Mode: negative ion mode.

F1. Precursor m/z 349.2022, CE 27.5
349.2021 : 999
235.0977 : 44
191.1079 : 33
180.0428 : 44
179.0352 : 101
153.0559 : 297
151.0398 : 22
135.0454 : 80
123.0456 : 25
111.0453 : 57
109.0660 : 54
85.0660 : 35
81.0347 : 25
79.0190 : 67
Likely formula C20H30O5 ([M-H]-, ion C20H29O5-). (p = 0.98).
Annotated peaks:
79.0190 C5H3O-
81.0347 C5H5O-
85.0660 C5H9O-
109.0660 C7H9O-
111.0453 C6H7O2-
123.0456 C7H7O2-
135.0454 C8H7O2-
151.0398 C8H7O3- loss of C12H22O2
153.0559 C8H9O3- loss of C12H20O2
179.0352 C9H7O4- loss of C11H22O
180.0428 C9H8O4-•
191.1079 C12H15O2- loss of C8H14O3
235.0977 C13H15O4- loss of C7H14O
349.2021 C20H29O5- (precursor)

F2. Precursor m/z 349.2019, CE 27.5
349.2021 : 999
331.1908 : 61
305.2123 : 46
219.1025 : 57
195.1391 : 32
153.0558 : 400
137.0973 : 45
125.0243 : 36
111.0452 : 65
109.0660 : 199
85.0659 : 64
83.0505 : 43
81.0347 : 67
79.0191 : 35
Likely formula C20H30O5 ([M-H]-, ion C20H29O5-). (p = 0.98).
Annotated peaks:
79.0191 C5H3O-
81.0347 C5H5O-
83.0505 C5H7O-
85.0659 C5H9O-
109.0660 C7H9O-
111.0452 C6H7O2-
125.0243 C6H5O3-
137.0973 C9H13O-
153.0558 C8H9O3- loss of C12H20O2
195.1391 C12H19O2- loss of C8H10O3
219.1025 C13H15O3- loss of C7H14O2
305.2123 C19H29O3- loss of CO2
349.2021 C20H29O5- (precursor)

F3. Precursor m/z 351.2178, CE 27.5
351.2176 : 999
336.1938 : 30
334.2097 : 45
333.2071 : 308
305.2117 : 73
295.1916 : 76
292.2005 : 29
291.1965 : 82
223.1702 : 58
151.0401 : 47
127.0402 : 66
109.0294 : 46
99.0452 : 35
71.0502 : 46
The ion is C20H31O5-. (p = 1.00).
Annotated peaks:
71.0502 C4H7O-
99.0452 C5H7O2-
109.0294 C6H5O2-
127.0402 C6H7O3-
151.0401 C8H7O3-
223.1702 C14H23O2- loss of C6H8O3
291.1965 C18H27O3- loss of C2H4O2
295.1916 C17H27O4- loss of C3H4O
333.2071 C20H29O4- loss of H2O
351.2176 C20H31O5- (precursor)

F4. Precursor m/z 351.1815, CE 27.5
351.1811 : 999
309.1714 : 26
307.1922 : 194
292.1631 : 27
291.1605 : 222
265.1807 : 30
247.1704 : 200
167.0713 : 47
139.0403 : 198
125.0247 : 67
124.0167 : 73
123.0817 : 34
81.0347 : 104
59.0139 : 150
The ion is C19H27O6-. (p = 1.00).
Annotated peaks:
59.0139 C2H3O2-
81.0347 C5H5O-
123.0817 C8H11O-
124.0167 C6H4O3-•
125.0247 C6H5O3-
139.0403 C7H7O3-
167.0713 C9H11O3- loss of C10H16O3
247.1704 C16H23O2- loss of C3H4O4
265.1807 C16H25O3- loss of C3H2O3
291.1605 C17H23O4- loss of C2H4O2
307.1922 C18H27O4- loss of CO2
309.1714 C17H25O5- loss of C2H2O
351.1811 C19H27O6- (precursor)

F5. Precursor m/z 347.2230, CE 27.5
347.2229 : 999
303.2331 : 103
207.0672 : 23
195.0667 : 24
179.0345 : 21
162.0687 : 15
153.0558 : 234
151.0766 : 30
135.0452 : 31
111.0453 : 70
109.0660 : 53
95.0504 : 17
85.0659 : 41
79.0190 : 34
Likely formula C21H32O4 ([M-H]-, ion C21H31O4-). (p = 0.98).
Annotated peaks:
79.0190 C5H3O-
85.0659 C5H9O-
95.0504 C6H7O-
109.0660 C7H9O-
111.0453 C6H7O2-
135.0452 C8H7O2-
151.0766 C9H11O2- loss of C12H20O2
153.0558 C8H9O3- loss of C13H22O
179.0345 C9H7O4- loss of C12H24
195.0667 C10H11O4- loss of C11H20
207.0672 C11H11O4- loss of C10H20
303.2331 C20H31O2- loss of CO2
347.2229 C21H31O4- (precursor)

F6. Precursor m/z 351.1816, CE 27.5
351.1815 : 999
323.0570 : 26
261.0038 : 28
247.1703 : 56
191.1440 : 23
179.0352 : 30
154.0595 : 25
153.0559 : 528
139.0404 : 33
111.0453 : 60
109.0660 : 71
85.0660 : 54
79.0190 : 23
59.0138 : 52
The ion is C19H27O6-. (p = 1.00).
Annotated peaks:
59.0138 C2H3O2-
79.0190 C5H3O-
85.0660 C5H9O-
109.0660 C7H9O-
111.0453 C6H7O2-
139.0404 C7H7O3-
153.0559 C8H9O3- loss of C11H18O3
179.0352 C9H7O4- loss of C10H20O2
191.1440 C13H19O- loss of C6H8O5
247.1703 C16H23O2- loss of C3H4O4
351.1815 C19H27O6- (precursor)

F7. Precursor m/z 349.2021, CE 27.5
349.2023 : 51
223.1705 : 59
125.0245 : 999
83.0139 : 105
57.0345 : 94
Likely formula C20H30O5 ([M-H]-, ion C20H29O5-). (p = 0.98).
Annotated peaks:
57.0345 C3H5O-
83.0139 C4H3O2-
125.0245 C6H5O3-
223.1705 C14H23O2- loss of C6H6O3
349.2023 C20H29O5- (precursor)
Structure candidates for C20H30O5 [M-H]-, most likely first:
2,5,7-trihydroxy-2-undecyl-3H-chromen-4-one, CCCCCCCCCCCC1(O)CC(=O)c2c(O)cc(O)cc2O1: 50%
1-(2,4,6-trihydroxyphenyl)tetradecane-1,3-dione, CCCCCCCCCCCC(=O)CC(=O)c1c(O)cc(O)cc1O: 9%
something else: 41%

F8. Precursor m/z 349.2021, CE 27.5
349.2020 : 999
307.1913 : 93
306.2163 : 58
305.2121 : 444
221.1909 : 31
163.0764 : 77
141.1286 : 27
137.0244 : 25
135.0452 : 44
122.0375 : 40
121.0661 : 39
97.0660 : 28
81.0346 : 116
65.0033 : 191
Likely formula C20H30O5 ([M-H]-, ion C20H29O5-). (p = 0.99).
Annotated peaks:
65.0033 C4HO-
81.0346 C5H5O-
97.0660 C6H9O-
121.0661 C8H9O-
135.0452 C8H7O2-
137.0244 C7H5O3-
141.1286 C9H17O-
163.0764 C10H11O2- loss of C10H18O3
221.1909 C15H25O- loss of C5H4O4
305.2121 C19H29O3- loss of CO2
307.1913 C18H27O4- loss of C2H2O
349.2020 C20H29O5- (precursor)

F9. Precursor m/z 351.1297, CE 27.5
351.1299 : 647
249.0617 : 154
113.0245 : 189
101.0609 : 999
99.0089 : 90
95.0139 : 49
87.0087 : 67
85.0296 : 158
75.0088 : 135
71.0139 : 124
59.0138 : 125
Likely formula C14H24O10 ([M-H]-, ion C14H23O10-). (p = 0.99).
Annotated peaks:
59.0138 C2H3O2-
71.0139 C3H3O2-
75.0088 C2H3O3-
85.0296 C4H5O2-
87.0087 C3H3O3-
95.0139 C5H3O2-
99.0089 C4H3O3-
101.0609 C5H9O2-
113.0245 C5H5O3-
249.0617 C9H13O8- loss of C5H10O2
351.1299 C14H23O10- (precursor)

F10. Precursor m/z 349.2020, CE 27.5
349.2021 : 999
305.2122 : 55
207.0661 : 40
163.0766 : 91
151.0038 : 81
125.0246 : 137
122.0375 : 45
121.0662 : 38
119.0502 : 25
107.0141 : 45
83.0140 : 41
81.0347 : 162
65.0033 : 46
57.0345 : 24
Likely formula C20H30O5 ([M-H]-, ion C20H29O5-). (p = 0.98).
Annotated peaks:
57.0345 C3H5O-
65.0033 C4HO-
81.0347 C5H5O-
83.0140 C4H3O2-
119.0502 C8H7O-
121.0662 C8H9O-
122.0375 C7H6O2-•
125.0246 C6H5O3-
163.0766 C10H11O2- loss of C10H18O3
207.0661 C11H11O4- loss of C9H18O
305.2122 C19H29O3- loss of CO2
349.2021 C20H29O5- (precursor)

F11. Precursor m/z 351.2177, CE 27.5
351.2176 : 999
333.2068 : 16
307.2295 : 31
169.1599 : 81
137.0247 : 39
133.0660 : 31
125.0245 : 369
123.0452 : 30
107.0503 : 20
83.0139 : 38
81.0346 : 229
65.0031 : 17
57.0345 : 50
The ion is C20H31O5-. (p = 1.00).
Annotated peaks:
57.0345 C3H5O-
65.0031 C4HO-
81.0346 C5H5O-
83.0139 C4H3O2-
107.0503 C7H7O-
123.0452 C7H7O2-
125.0245 C6H5O3-
133.0660 C9H9O-
137.0247 C7H5O3-
169.1599 C11H21O- loss of C9H10O4
333.2068 C20H29O4- loss of H2O
351.2176 C20H31O5- (precursor)

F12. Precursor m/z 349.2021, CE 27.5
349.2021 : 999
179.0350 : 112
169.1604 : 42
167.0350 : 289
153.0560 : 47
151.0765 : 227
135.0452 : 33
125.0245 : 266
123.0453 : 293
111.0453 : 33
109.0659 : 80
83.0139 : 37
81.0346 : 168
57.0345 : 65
Likely formula C20H30O5 ([M-H]-, ion C20H29O5-). (p = 0.99).
Annotated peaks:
57.0345 C3H5O-
81.0346 C5H5O-
83.0139 C4H3O2-
109.0659 C7H9O-
111.0453 C6H7O2-
123.0453 C7H7O2-
125.0245 C6H5O3-
135.0452 C8H7O2-
151.0765 C9H11O2- loss of C11H18O3
153.0560 C8H9O3- loss of C12H20O2
167.0350 C8H7O4- loss of C12H22O
169.1604 C11H21O- loss of C9H8O4
179.0350 C9H7O4- loss of C11H22O
349.2021 C20H29O5- (precursor)
Structure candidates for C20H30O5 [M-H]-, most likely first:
CCCCCCCCCC(=O)CCCC(=O)c1c(O)cc(O)cc1O (in silico): 13%
CCCCCCCCCC(=O)CCCC(=O)Cc1cc(O)cc(=O)o1 (in silico): 3%
something else: 84%

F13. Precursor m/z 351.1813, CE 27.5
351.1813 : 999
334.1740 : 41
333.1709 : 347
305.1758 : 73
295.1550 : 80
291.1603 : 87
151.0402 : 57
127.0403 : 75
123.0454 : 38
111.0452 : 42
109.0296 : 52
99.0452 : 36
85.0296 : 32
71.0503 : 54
The ion is C19H27O6-. (p = 1.00).
Annotated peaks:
71.0503 C4H7O-
85.0296 C4H5O2-
99.0452 C5H7O2-
109.0296 C6H5O2-
111.0452 C6H7O2-
123.0454 C7H7O2-
127.0403 C6H7O3-
151.0402 C8H7O3-
291.1603 C17H23O4- loss of C2H4O2
295.1550 C16H23O5- loss of C3H4O
305.1758 C18H25O4- loss of CH2O2
333.1709 C19H25O5- loss of H2O
351.1813 C19H27O6- (precursor)

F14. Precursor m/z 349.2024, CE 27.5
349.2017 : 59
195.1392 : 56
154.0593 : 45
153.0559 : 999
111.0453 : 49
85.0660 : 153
The ion is C20H29O5-. (p = 0.93).
Annotated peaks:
85.0660 C5H9O-
111.0453 C6H7O2-
153.0559 C8H9O3- loss of C12H20O2
195.1392 C12H19O2- loss of C8H10O3
349.2017 C20H29O5- (precursor)

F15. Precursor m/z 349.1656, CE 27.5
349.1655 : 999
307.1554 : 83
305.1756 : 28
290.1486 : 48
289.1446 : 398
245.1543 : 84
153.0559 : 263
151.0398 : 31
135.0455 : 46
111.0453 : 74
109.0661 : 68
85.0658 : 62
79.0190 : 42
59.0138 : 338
The ion is C19H25O6-. (p = 1.00).
Annotated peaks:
59.0138 C2H3O2-
79.0190 C5H3O-
85.0658 C5H9O-
109.0661 C7H9O-
111.0453 C6H7O2-
135.0455 C8H7O2-
151.0398 C8H7O3- loss of C11H18O3
153.0559 C8H9O3- loss of C11H16O3
245.1543 C16H21O2- loss of C3H4O4
289.1446 C17H21O4- loss of C2H4O2
305.1756 C18H25O4- loss of CO2
307.1554 C17H23O5- loss of C2H2O
349.1655 C19H25O6- (precursor)

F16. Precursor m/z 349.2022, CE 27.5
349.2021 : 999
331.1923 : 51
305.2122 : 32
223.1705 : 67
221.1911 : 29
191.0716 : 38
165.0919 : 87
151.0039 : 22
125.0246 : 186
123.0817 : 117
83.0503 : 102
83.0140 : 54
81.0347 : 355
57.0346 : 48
Likely formula C20H30O5 ([M-H]-, ion C20H29O5-). Likely class: Organooxygen compounds. (p = 0.99).
Annotated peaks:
57.0346 C3H5O-
81.0347 C5H5O-
83.0140 C4H3O2-
83.0503 C5H7O-
123.0817 C8H11O-
125.0246 C6H5O3-
165.0919 C10H13O2- loss of C10H16O3
191.0716 C11H11O3- loss of C9H18O2
221.1911 C15H25O- loss of C5H4O4
223.1705 C14H23O2- loss of C6H6O3
305.2122 C19H29O3- loss of CO2
331.1923 C20H27O4- loss of H2O
349.2021 C20H29O5- (precursor)
Structure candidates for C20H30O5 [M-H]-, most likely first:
CCCCCCCCC(=O)CCCCC(=O)c1c(O)cc(O)cc1O (in silico): 23%
something else: 77%

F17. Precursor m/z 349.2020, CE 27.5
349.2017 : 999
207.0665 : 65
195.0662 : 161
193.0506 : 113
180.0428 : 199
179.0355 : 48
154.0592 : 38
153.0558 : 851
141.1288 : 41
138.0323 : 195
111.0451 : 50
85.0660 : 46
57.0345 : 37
Likely formula C20H30O5 ([M-H]-, ion C20H29O5-). (p = 0.99).
Annotated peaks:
57.0345 C3H5O-
85.0660 C5H9O-
111.0451 C6H7O2-
138.0323 C7H6O3-•
141.1288 C9H17O-
153.0558 C8H9O3- loss of C12H20O2
179.0355 C9H7O4- loss of C11H22O
180.0428 C9H8O4-•
193.0506 C10H9O4- loss of C10H20O
195.0662 C10H11O4- loss of C10H18O
207.0665 C11H11O4- loss of C9H18O
349.2017 C20H29O5- (precursor)

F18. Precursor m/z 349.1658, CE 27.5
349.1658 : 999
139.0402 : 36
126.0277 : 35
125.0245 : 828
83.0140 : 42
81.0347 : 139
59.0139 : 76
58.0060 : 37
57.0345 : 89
Likely formula C19H26O6 ([M-H]-, ion C19H25O6-). (p = 0.98).
Annotated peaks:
57.0345 C3H5O-
59.0139 C2H3O2-
81.0347 C5H5O-
83.0140 C4H3O2-
125.0245 C6H5O3-
139.0402 C7H7O3-
349.1658 C19H25O6- (precursor)

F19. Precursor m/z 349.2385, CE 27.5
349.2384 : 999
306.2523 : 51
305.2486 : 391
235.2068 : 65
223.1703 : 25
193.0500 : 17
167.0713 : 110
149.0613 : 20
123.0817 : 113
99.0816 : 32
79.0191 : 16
Likely formula C21H34O4 ([M-H]-, ion C21H33O4-). (p = 0.99).
Annotated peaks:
79.0191 C5H3O-
99.0816 C6H11O-
123.0817 C8H11O-
149.0613 C9H9O2-
167.0713 C9H11O3- loss of C12H22O
223.1703 C14H23O2- loss of C7H10O2
235.2068 C16H27O- loss of C5H6O3
305.2486 C20H33O2- loss of CO2
349.2384 C21H33O4- (precursor)

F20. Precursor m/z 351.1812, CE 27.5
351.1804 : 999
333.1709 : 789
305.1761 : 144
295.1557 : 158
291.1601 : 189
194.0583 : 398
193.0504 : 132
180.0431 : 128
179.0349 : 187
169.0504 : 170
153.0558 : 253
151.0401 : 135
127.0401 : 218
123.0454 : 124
The ion is C19H27O6-. (p = 1.00).
Annotated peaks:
123.0454 C7H7O2-
127.0401 C6H7O3-
151.0401 C8H7O3-
153.0558 C8H9O3- loss of C11H18O3
169.0504 C8H9O4- loss of C11H18O2
179.0349 C9H7O4- loss of C10H20O2
180.0431 C9H8O4-•
193.0504 C10H9O4- loss of C9H18O2
194.0583 C10H10O4-•
291.1601 C17H23O4- loss of C2H4O2
295.1557 C16H23O5- loss of C3H4O
305.1761 C18H25O4- loss of CH2O2
333.1709 C19H25O5- loss of H2O
351.1804 C19H27O6- (precursor)

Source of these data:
Organism listed for the study: Syzygium hancei
Instrument: Q Exactive
Study: Reference metabolome of Syzygium hancei, several tissues, redundant spectra removed
